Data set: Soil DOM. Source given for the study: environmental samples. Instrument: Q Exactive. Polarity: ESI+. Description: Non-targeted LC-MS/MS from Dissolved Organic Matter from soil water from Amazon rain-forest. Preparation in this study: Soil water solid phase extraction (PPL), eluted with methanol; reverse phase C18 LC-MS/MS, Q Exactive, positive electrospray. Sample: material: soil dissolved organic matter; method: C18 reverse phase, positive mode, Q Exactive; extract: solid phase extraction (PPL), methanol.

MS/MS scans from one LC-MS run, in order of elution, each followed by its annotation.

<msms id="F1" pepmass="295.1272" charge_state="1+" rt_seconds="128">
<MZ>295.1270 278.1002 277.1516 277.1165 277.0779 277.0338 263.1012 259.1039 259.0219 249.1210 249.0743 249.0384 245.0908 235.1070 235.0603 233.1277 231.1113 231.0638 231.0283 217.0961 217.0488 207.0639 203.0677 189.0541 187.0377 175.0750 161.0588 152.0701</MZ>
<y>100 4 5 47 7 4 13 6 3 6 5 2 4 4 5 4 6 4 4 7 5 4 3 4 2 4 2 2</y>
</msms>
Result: Likely formula C14H18N2O5 ([M+H]+, ion C14H19N2O5+).
Peaks:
- 152.0701: C8H10NO2+
- 161.0588: C10H9O2+
- 175.0750: C11H11O2+
- 187.0377: C11H7O3+
- 189.0541: C11H9O3+
- 207.0639: C11H11O4+ (loss of C3H8N2O)
- 217.0488: C12H9O4+ (loss of C2H10N2O)
- 217.0961: C12H13N2O2+ (loss of C2H6O3)
- 231.0638: C13H11O4+ (loss of CH8N2O)
- 231.1113: C13H15N2O2+ (loss of CH2O2 + H2O)
- 233.1277: C13H17N2O2+ (loss of CH2O3)
- 235.1070: C12H15N2O3+ (loss of C2H4O2)
- 245.0908: C13H13N2O3+ (loss of CH6O2)
- 249.0743: C13H13O5+ (loss of CH6N2)
- 263.1012: C13H15N2O4+ (loss of CH4O)
- 277.1165: C14H17N2O4+ (loss of H2O)
- 295.1270: C14H19N2O5+ (precursor)
Candidates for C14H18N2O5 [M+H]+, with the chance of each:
- Aspartame, COC(=O)C(Cc1ccccc1)NC(=O)C(N)CC(=O)O: 16%
- Glutamylphenylalanine, NC(CCC(=O)NC(Cc1ccccc1)C(=O)O)C(=O)O: 4%
- other: 80%

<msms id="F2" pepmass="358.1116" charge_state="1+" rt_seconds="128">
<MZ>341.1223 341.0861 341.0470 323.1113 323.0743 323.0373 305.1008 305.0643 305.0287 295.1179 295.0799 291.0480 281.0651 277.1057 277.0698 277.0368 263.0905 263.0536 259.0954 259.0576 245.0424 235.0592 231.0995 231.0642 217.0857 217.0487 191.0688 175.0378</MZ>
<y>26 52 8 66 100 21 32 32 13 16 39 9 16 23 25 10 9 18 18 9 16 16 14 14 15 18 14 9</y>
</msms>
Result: Likely formula C15H16O9 ([M+NH4]+, ion C15H20NO9+).
Peaks:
- 175.0378: C10H7O3+
- 191.0688: C11H11O3+
- 217.0487: C12H9O4+
- 217.0857: C13H13O3+
- 231.0642: C13H11O4+
- 235.0592: C12H11O5+
- 263.0536: C13H11O6+ (loss of C2H9NO3)
- 263.0905: C14H15O5+ (loss of CH5NO4)
- 277.0698: C14H13O6+ (loss of CH7NO3)
- 281.0651: C13H13O7+ (loss of C2H7NO2)
- 291.0480: C14H11O7+ (loss of CH9NO2)
- 295.0799: C14H15O7+ (loss of CH5NO2)
- 305.0643: C15H13O7+ (loss of 2 H2O + NH3)
- 323.0743: C15H15O8+ (loss of H2O + NH3)
- 341.0861: C15H17O9+ (loss of NH3)

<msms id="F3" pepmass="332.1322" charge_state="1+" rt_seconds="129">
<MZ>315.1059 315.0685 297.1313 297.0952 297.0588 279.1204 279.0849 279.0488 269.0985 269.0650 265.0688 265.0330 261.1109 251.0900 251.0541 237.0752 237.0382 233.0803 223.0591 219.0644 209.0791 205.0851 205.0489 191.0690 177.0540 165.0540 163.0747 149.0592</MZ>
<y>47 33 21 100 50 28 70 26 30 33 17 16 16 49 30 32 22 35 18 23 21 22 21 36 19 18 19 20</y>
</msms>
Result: Likely formula C14H18O8 ([M+NH4]+, ion C14H22NO8+).
Peaks:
- 149.0592: C9H9O2+
- 163.0747: C10H11O2+
- 165.0540: C9H9O3+
- 177.0540: C10H9O3+
- 191.0690: C11H11O3+
- 205.0489: C11H9O4+
- 205.0851: C12H13O3+
- 209.0791: C11H13O4+
- 219.0644: C12H11O4+
- 223.0591: C11H11O5+
- 233.0803: C13H13O4+ (loss of CH9NO4)
- 237.0382: C11H9O6+ (loss of C3H13NO2)
- 237.0752: C12H13O5+ (loss of C2H9NO3)
- 251.0541: C12H11O6+ (loss of C2H11NO2)
- 251.0900: C13H15O5+ (loss of CH7NO3)
- 265.0688: C13H13O6+ (loss of CH9NO2)
- 269.0650: C12H13O7+ (loss of C2H9NO)
- 279.0849: C14H15O6+ (loss of 2 H2O + NH3)
- 297.0952: C14H17O7+ (loss of H2O + NH3)
- 315.1059: C14H19O8+ (loss of NH3)

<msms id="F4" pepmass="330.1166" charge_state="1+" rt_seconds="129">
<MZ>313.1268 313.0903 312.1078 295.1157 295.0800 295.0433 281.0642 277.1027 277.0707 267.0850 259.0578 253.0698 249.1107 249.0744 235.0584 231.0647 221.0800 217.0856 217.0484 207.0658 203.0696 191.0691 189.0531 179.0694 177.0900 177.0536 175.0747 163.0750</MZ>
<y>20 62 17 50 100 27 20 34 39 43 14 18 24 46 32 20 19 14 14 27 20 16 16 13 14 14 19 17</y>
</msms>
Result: Likely formula C14H16O8 ([M+NH4]+, ion C14H20NO8+).
Peaks:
- 163.0750: C10H11O2+
- 175.0747: C11H11O2+
- 177.0536: C10H9O3+
- 177.0900: C11H13O2+
- 179.0694: C10H11O3+
- 189.0531: C11H9O3+
- 191.0691: C11H11O3+
- 203.0696: C12H11O3+
- 217.0484: C12H9O4+
- 217.0856: C13H13O3+
- 221.0800: C12H13O4+
- 231.0647: C13H11O4+ (loss of CH9NO4)
- 235.0584: C12H11O5+ (loss of C2H9NO3)
- 249.0744: C13H13O5+ (loss of CH7NO3)
- 253.0698: C12H13O6+ (loss of C2H7NO2)
- 267.0850: C13H15O6+ (loss of CH5NO2)
- 281.0642: C13H13O7+ (loss of CH7NO)
- 295.0800: C14H15O7+ (loss of H2O + NH3)
- 313.0903: C14H17O8+ (loss of NH3)

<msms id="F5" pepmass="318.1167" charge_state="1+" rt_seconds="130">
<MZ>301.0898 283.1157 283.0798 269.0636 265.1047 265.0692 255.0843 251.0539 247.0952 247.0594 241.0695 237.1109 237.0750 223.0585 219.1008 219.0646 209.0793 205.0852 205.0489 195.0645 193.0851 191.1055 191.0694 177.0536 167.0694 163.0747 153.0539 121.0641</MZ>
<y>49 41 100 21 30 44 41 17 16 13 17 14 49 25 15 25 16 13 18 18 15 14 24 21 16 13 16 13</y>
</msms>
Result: Likely formula C13H16O8 ([M+NH4]+, ion C13H20NO8+).
Peaks:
- 121.0641: C8H9O+
- 153.0539: C8H9O3+
- 163.0747: C10H11O2+
- 167.0694: C9H11O3+
- 177.0536: C10H9O3+
- 191.0694: C11H11O3+
- 191.1055: C12H15O2+
- 193.0851: C11H13O3+
- 195.0645: C10H11O4+
- 205.0489: C11H9O4+
- 205.0852: C12H13O3+
- 209.0793: C11H13O4+
- 219.0646: C12H11O4+ (loss of CH9NO4)
- 223.0585: C11H11O5+ (loss of C2H9NO3)
- 237.0750: C12H13O5+ (loss of CH7NO3)
- 241.0695: C11H13O6+ (loss of C2H7NO2)
- 247.0594: C13H11O5+ (loss of H9NO3)
- 251.0539: C12H11O6+ (loss of CH9NO2)
- 255.0843: C12H15O6+ (loss of CH5NO2)
- 265.0692: C13H13O6+ (loss of 2 H2O + NH3)
- 269.0636: C12H13O7+ (loss of CH7NO)
- 283.0798: C13H15O7+ (loss of H2O + NH3)
- 301.0898: C13H17O8+ (loss of NH3)
